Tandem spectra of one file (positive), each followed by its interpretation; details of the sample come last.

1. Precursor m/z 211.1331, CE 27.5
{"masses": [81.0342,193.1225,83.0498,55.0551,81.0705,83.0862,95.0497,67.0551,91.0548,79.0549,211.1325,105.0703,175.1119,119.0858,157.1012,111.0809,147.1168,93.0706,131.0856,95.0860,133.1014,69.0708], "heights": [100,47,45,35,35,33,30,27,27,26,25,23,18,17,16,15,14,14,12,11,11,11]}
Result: Ion formula C12H19O3+; adduct and structure open. Estimated probability 1.00.
Peak formulas, by exact mass: 55.0551 = C4H7+; 67.0551 = C5H7+; 69.0708 = C5H9+; 79.0549 = C6H7+; 81.0342 = C5H5O+; 81.0705 = C6H9+; 83.0498 = C5H7O+; 83.0862 = C6H11+; 91.0548 = C7H7+; 93.0706 = C7H9+; 95.0497 = C6H7O+; 95.0860 = C7H11+; 105.0703 = C8H9+; 111.0809 = C7H11O+; 119.0858 = C9H11+; 131.0856 = C10H11+; 133.1014 = C10H13+; 147.1168 = C11H15+; 157.1012 = C12H13+; 175.1119 = C12H15O+; 193.1225 = C12H17O2+; 211.1325 = C12H19O3+ precursor
Candidates for C12H18O3 [M+H]+, with the chance of each: 0.47 2-furan-octanoic acid, O=C(O)CCCCCCCc1ccco1; 0.53 none of these

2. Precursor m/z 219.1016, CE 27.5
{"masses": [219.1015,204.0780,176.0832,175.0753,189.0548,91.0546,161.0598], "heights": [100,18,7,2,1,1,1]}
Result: Ion C13H15O3+, likely [M+H]+ of C13H14O3; structure open. Class: Benzopyrans. Estimated probability 0.98.
Peak formulas, by exact mass: 91.0546 = C7H7+; 175.0753 = C11H11O2+; 176.0832 = C11H12O2+•; 189.0548 = C11H9O3+; 204.0780 = C12H12O3+•; 219.1015 = C13H15O3+ precursor
Candidates for C13H14O3 [M+H]+, with the chance of each: 0.13 7-methoxy-2,3,6-trimethylchromone, COc1cc2oc(C)c(C)c(=O)c2cc1C; 0.08 7-methoxy-2,3,8-trimethylchromen-4-one, COc1ccc2c(=O)c(C)c(C)oc2c1C; 0.06 2-ethyl-7-methoxy-5-methylchromen-4-one, CCc1cc(=O)c2c(C)cc(OC)cc2o1; 0.04 2-ethyl-7-methoxy-8-methylchromen-4-one, CCc1cc(=O)c2ccc(OC)c(C)c2o1; 0.69 none of these

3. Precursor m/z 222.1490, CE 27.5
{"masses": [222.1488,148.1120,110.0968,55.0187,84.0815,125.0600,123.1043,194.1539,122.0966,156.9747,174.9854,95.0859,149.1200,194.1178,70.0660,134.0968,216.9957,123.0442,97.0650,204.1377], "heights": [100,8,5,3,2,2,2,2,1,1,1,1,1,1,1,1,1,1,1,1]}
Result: Ion formula C13H20NO2+; adduct and structure open. Estimated probability 0.99.
Peak formulas, by exact mass: 55.0187 = C3H3O+; 70.0660 = C4H8N+; 84.0815 = C5H10N+; 95.0859 = C7H11+; 97.0650 = C6H9O+; 110.0968 = C7H12N+; 122.0966 = C8H12N+; 123.0442 = C7H7O2+; 125.0600 = C7H9O2+; 134.0968 = C9H12N+; 148.1120 = C10H14N+; 149.1200 = C10H15N+•; 194.1178 = C11H16NO2+; 194.1539 = C12H20NO+; 204.1377 = C13H18NO+; 222.1488 = C13H20NO2+ precursor

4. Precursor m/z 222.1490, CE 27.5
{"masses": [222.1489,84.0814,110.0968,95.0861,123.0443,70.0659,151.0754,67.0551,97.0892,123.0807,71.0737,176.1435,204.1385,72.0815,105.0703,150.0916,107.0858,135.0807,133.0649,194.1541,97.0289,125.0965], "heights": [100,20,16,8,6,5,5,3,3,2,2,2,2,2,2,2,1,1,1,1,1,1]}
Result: Ion formula C13H20NO2+; adduct and structure open. Estimated probability 1.00.
Peak formulas, by exact mass: 67.0551 = C5H7+; 70.0659 = C4H8N+; 72.0815 = C4H10N+; 84.0814 = C5H10N+; 95.0861 = C7H11+; 97.0289 = C5H5O2+; 105.0703 = C8H9+; 107.0858 = C8H11+; 110.0968 = C7H12N+; 123.0443 = C7H7O2+; 123.0807 = C8H11O+; 125.0965 = C8H13O+; 133.0649 = C9H9O+; 135.0807 = C9H11O+; 150.0916 = C9H12NO+; 151.0754 = C9H11O2+; 176.1435 = C12H18N+; 194.1541 = C12H20NO+; 204.1385 = C13H18NO+; 222.1489 = C13H20NO2+ precursor

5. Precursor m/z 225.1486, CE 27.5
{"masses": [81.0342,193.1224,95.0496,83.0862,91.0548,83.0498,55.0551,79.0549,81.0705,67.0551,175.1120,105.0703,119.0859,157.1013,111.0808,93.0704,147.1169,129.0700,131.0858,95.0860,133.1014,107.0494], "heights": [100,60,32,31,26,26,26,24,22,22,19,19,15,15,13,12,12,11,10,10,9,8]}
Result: Ion C13H21O3+, likely [M+H]+ of C13H20O3; structure open. Estimated probability 0.97.
Peak formulas, by exact mass: 55.0551 = C4H7+; 67.0551 = C5H7+; 79.0549 = C6H7+; 81.0342 = C5H5O+; 81.0705 = C6H9+; 83.0498 = C5H7O+; 83.0862 = C6H11+; 91.0548 = C7H7+; 93.0704 = C7H9+; 95.0496 = C6H7O+; 95.0860 = C7H11+; 105.0703 = C8H9+; 107.0494 = C7H7O+; 111.0808 = C7H11O+; 119.0859 = C9H11+; 129.0700 = C10H9+; 131.0858 = C10H11+; 133.1014 = C10H13+; 147.1169 = C11H15+; 157.1013 = C12H13+; 175.1120 = C12H15O+; 193.1224 = C12H17O2+
Candidates for C13H20O3 [M+H]+, with the chance of each: 0.46 methyl 8-(furan-2-yl)octanoate, COC(=O)CCCCCCCc1ccco1; 0.04 1-(furan-2-yl)-6-methoxy-6-methylheptan-3-one, COC(C)(C)CCC(=O)CCc1ccco1; 0.50 none of these

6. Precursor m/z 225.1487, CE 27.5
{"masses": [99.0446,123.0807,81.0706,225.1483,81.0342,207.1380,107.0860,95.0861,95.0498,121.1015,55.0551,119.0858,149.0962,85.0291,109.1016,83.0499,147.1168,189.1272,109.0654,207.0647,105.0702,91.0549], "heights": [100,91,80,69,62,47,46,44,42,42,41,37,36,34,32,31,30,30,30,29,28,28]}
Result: Ion formula C13H21O3+; adduct and structure open. Estimated probability 1.00.
Peak formulas, by exact mass: 55.0551 = C4H7+; 81.0342 = C5H5O+; 81.0706 = C6H9+; 83.0499 = C5H7O+; 85.0291 = C4H5O2+; 91.0549 = C7H7+; 95.0498 = C6H7O+; 95.0861 = C7H11+; 99.0446 = C5H7O2+; 105.0702 = C8H9+; 107.0860 = C8H11+; 109.0654 = C7H9O+; 109.1016 = C8H13+; 119.0858 = C9H11+; 121.1015 = C9H13+; 123.0807 = C8H11O+; 147.1168 = C11H15+; 149.0962 = C10H13O+; 189.1272 = C13H17O+; 207.1380 = C13H19O2+; 225.1483 = C13H21O3+ precursor

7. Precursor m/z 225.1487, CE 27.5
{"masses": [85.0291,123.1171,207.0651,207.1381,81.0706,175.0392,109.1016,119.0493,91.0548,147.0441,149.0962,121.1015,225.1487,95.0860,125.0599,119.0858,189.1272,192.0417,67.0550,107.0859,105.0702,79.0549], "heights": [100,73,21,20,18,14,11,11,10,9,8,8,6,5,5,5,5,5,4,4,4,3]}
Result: Ion C13H21O3+, likely [M+H]+ of C13H20O3; structure open. Estimated probability 0.91.
Peak formulas, by exact mass: 67.0550 = C5H7+; 81.0706 = C6H9+; 85.0291 = C4H5O2+; 91.0548 = C7H7+; 95.0860 = C7H11+; 107.0859 = C8H11+; 109.1016 = C8H13+; 119.0493 = C8H7O+; 119.0858 = C9H11+; 121.1015 = C9H13+; 123.1171 = C9H15+; 125.0599 = C7H9O2+; 149.0962 = C10H13O+; 189.1272 = C13H17O+; 207.1381 = C13H19O2+; 225.1487 = C13H21O3+ precursor

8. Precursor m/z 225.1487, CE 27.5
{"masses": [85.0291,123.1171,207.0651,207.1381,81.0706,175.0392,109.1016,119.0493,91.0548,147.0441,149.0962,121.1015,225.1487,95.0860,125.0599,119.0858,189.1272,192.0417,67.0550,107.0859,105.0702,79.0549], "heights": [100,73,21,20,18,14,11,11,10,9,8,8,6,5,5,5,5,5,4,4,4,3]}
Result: Ion C13H21O3+, likely [M+H]+ of C13H20O3; structure open. Estimated probability 0.91.
Peak formulas, by exact mass: 67.0550 = C5H7+; 81.0706 = C6H9+; 85.0291 = C4H5O2+; 91.0548 = C7H7+; 95.0860 = C7H11+; 107.0859 = C8H11+; 109.1016 = C8H13+; 119.0493 = C8H7O+; 119.0858 = C9H11+; 121.1015 = C9H13+; 123.1171 = C9H15+; 125.0599 = C7H9O2+; 149.0962 = C10H13O+; 189.1272 = C13H17O+; 207.1381 = C13H19O2+; 225.1487 = C13H21O3+ precursor

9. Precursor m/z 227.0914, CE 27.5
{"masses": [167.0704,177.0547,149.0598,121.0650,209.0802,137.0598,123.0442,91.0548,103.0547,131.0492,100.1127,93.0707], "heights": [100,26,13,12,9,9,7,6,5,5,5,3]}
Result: Ion C11H15O5+, likely [M+H]+ of C11H14O5; structure open. Estimated probability 0.97.
Peak formulas, by exact mass: 91.0548 = C7H7+; 103.0547 = C8H7+; 121.0650 = C8H9O+; 123.0442 = C7H7O2+; 131.0492 = C9H7O+; 137.0598 = C8H9O2+; 149.0598 = C9H9O2+; 167.0704 = C9H11O3+; 177.0547 = C10H9O3+; 209.0802 = C11H13O4+

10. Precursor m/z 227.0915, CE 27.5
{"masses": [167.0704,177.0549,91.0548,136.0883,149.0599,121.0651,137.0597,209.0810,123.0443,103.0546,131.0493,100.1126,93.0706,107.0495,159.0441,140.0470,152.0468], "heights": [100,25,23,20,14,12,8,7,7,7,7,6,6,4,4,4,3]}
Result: Ion formula C11H15O5+; adduct and structure open. Estimated probability 1.00.
Peak formulas, by exact mass: 91.0548 = C7H7+; 93.0706 = C7H9+; 103.0546 = C8H7+; 107.0495 = C7H7O+; 121.0651 = C8H9O+; 123.0443 = C7H7O2+; 131.0493 = C9H7O+; 136.0883 = C9H12O+•; 137.0597 = C8H9O2+; 149.0599 = C9H9O2+; 159.0441 = C10H7O2+; 167.0704 = C9H11O3+; 177.0549 = C10H9O3+; 209.0810 = C11H13O4+

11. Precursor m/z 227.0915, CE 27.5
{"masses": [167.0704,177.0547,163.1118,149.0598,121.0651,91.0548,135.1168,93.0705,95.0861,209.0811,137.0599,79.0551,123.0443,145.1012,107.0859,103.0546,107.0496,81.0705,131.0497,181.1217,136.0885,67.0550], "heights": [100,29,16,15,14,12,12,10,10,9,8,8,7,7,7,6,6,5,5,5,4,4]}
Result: Ion C11H15O5+, likely [M+H]+ of C11H14O5; structure open. Estimated probability 0.93.
Peak formulas, by exact mass: 67.0550 = C5H7+; 79.0551 = C6H7+; 81.0705 = C6H9+; 91.0548 = C7H7+; 93.0705 = C7H9+; 95.0861 = C7H11+; 103.0546 = C8H7+; 107.0496 = C7H7O+; 107.0859 = C8H11+; 121.0651 = C8H9O+; 123.0443 = C7H7O2+; 131.0497 = C9H7O+; 137.0599 = C8H9O2+; 149.0598 = C9H9O2+; 167.0704 = C9H11O3+; 177.0547 = C10H9O3+; 209.0811 = C11H13O4+

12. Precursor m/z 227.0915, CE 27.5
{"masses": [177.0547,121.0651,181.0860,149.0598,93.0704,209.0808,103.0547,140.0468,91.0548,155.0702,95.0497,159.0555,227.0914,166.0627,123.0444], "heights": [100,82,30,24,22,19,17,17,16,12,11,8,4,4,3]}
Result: Ion formula C11H15O5+; adduct and structure open. Estimated probability 1.00.
Peak formulas, by exact mass: 91.0548 = C7H7+; 93.0704 = C7H9+; 95.0497 = C6H7O+; 103.0547 = C8H7+; 121.0651 = C8H9O+; 140.0468 = C7H8O3+•; 149.0598 = C9H9O2+; 155.0702 = C8H11O3+; 177.0547 = C10H9O3+; 181.0860 = C10H13O3+; 209.0808 = C11H13O4+; 227.0914 = C11H15O5+ precursor

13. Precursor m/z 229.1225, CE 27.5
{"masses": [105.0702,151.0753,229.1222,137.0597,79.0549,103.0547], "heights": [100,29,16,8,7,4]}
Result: Ion formula C15H17O2+; adduct and structure open. Class: Stilbenes. Estimated probability 1.00.
Peak formulas, by exact mass: 79.0549 = C6H7+; 103.0547 = C8H7+; 105.0702 = C8H9+; 137.0597 = C8H9O2+; 151.0753 = C9H11O2+; 229.1222 = C15H17O2+ precursor

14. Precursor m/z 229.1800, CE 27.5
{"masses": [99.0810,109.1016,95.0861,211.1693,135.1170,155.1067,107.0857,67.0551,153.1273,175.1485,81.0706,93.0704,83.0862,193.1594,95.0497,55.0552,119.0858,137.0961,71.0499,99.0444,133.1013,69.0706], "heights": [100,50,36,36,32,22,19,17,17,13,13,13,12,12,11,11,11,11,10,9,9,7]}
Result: Ion C13H25O3+, likely [M+H]+ of C13H24O3; structure open. Estimated probability 0.96.
Peak formulas, by exact mass: 55.0552 = C4H7+; 67.0551 = C5H7+; 69.0706 = C5H9+; 71.0499 = C4H7O+; 81.0706 = C6H9+; 83.0862 = C6H11+; 93.0704 = C7H9+; 95.0497 = C6H7O+; 95.0861 = C7H11+; 99.0444 = C5H7O2+; 99.0810 = C6H11O+; 107.0857 = C8H11+; 109.1016 = C8H13+; 119.0858 = C9H11+; 133.1013 = C10H13+; 135.1170 = C10H15+; 153.1273 = C10H17O+; 155.1067 = C9H15O2+; 175.1485 = C13H19+; 193.1594 = C13H21O+; 211.1693 = C13H23O2+

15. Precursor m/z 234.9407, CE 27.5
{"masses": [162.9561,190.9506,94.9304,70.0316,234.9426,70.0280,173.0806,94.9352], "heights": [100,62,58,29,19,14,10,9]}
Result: No confident match or formula.

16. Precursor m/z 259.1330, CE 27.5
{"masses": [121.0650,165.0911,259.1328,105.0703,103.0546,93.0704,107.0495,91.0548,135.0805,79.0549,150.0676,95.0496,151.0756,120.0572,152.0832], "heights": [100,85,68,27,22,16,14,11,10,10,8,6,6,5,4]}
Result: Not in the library, but it fragments like Batatasin V (COc1cc(CCc2ccccc2O)cc(OC)c1OC) offset by -30.0106 = -CH2O. (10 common, 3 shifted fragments) Ion C16H19O3+, neutral C16H18O3. The scaffold is a hypothesis. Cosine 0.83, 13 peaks.
Peak formulas, by exact mass: 79.0549 = C6H7+; 91.0548 = C7H7+; 93.0704 = C7H9+; 95.0496 = C6H7O+; 103.0546 = C8H7+; 107.0495 = C7H7O+; 121.0650 = C8H9O+; 151.0756 = C9H11O2+; 165.0911 = C10H13O2+; 259.1328 = C16H19O3+ precursor

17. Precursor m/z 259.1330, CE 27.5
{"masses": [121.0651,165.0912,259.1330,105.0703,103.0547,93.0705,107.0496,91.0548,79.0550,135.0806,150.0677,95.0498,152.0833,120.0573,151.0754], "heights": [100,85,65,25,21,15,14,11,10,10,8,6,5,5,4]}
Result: Level 3: related to the [M+H]+ ion of Batatasin V, COc1cc(CCc2ccccc2O)cc(OC)c1OC, with -CH2O (-30.0106 Da). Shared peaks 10, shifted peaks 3. Ion C16H19O3+, neutral C16H18O3. The scaffold is a hypothesis. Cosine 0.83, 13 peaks.
Peak formulas, by exact mass: 79.0550 = C6H7+; 91.0548 = C7H7+; 93.0705 = C7H9+; 95.0498 = C6H7O+; 103.0547 = C8H7+; 107.0496 = C7H7O+; 121.0651 = C8H9O+; 151.0754 = C9H11O2+; 165.0912 = C10H13O2+; 259.1330 = C16H19O3+ precursor

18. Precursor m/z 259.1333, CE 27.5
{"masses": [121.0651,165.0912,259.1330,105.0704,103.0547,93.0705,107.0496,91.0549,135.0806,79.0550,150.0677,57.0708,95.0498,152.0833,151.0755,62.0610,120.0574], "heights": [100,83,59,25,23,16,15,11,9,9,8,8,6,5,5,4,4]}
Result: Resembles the [M+H]+ spectrum of Batatasin V (COc1cc(CCc2ccccc2O)cc(OC)c1OC, m/z 289.1434); the precursor differs by -CH2O. (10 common, 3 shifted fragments) Ion C16H19O3+, neutral C16H18O3. The formula is firmer than the structure. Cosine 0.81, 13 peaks.
Peak formulas, by exact mass: 79.0550 = C6H7+; 91.0549 = C7H7+; 93.0705 = C7H9+; 95.0498 = C6H7O+; 103.0547 = C8H7+; 107.0496 = C7H7O+; 121.0651 = C8H9O+; 151.0755 = C9H11O2+; 165.0912 = C10H13O2+; 259.1330 = C16H19O3+ precursor

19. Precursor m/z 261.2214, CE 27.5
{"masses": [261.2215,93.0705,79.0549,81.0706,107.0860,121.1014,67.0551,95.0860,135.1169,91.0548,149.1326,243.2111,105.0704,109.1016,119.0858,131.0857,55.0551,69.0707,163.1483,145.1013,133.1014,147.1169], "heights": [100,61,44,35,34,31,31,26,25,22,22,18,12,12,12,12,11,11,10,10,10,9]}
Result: Ion formula C18H29O+; adduct and structure open. Estimated probability 1.00.
Peak formulas, by exact mass: 55.0551 = C4H7+; 67.0551 = C5H7+; 69.0707 = C5H9+; 79.0549 = C6H7+; 81.0706 = C6H9+; 91.0548 = C7H7+; 93.0705 = C7H9+; 95.0860 = C7H11+; 105.0704 = C8H9+; 107.0860 = C8H11+; 109.1016 = C8H13+; 119.0858 = C9H11+; 121.1014 = C9H13+; 131.0857 = C10H11+; 133.1014 = C10H13+; 135.1169 = C10H15+; 145.1013 = C11H13+; 147.1169 = C11H15+; 149.1326 = C11H17+; 163.1483 = C12H19+; 243.2111 = C18H27+; 261.2215 = C18H29O+ precursor

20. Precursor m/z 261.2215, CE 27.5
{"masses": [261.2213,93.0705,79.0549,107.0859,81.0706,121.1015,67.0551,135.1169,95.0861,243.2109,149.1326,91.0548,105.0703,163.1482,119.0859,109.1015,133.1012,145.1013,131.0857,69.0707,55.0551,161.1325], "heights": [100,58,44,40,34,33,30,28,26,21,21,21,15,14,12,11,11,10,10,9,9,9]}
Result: Ion formula C18H29O+; adduct and structure open. Estimated probability 1.00.
Peak formulas, by exact mass: 55.0551 = C4H7+; 67.0551 = C5H7+; 69.0707 = C5H9+; 79.0549 = C6H7+; 81.0706 = C6H9+; 91.0548 = C7H7+; 93.0705 = C7H9+; 95.0861 = C7H11+; 105.0703 = C8H9+; 107.0859 = C8H11+; 109.1015 = C8H13+; 119.0859 = C9H11+; 121.1015 = C9H13+; 131.0857 = C10H11+; 133.1012 = C10H13+; 135.1169 = C10H15+; 145.1013 = C11H13+; 149.1326 = C11H17+; 161.1325 = C12H17+; 163.1482 = C12H19+; 243.2109 = C18H27+; 261.2213 = C18H29O+ precursor

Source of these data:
Source given for the study: Stemona japonica
Instrument: Q Exactive
Title: Reference metabolome of Stemona japonica, several tissues, redundant spectra removed
